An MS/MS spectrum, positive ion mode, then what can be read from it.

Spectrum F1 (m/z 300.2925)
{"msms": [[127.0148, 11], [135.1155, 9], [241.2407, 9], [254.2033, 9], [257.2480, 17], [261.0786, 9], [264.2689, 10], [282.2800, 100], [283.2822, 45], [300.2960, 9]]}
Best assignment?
The ion is C18H38NO2+. RT 4.0 min.
Fragment ions: m/z 282.2800 C18H36NO+ (loss of H2O); m/z 264.2689 C18H34N+ (loss of 2 H2O); m/z 257.2480 C16H33O2+ (loss of C2H5N); m/z 135.1155 C10H15+

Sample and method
Organism listed for the study: Homo sapiens
Acquired on: maXis
Preparation in this study: Samples extracted with ethyl acetate or methanol; analysed by LC-MS/MS on a maXis qTOF instrument.
Clinical group: cystic fibrosis
Extract: ethyl acetate
Study: Lung cysticFibrosis tandemMS
MassIVE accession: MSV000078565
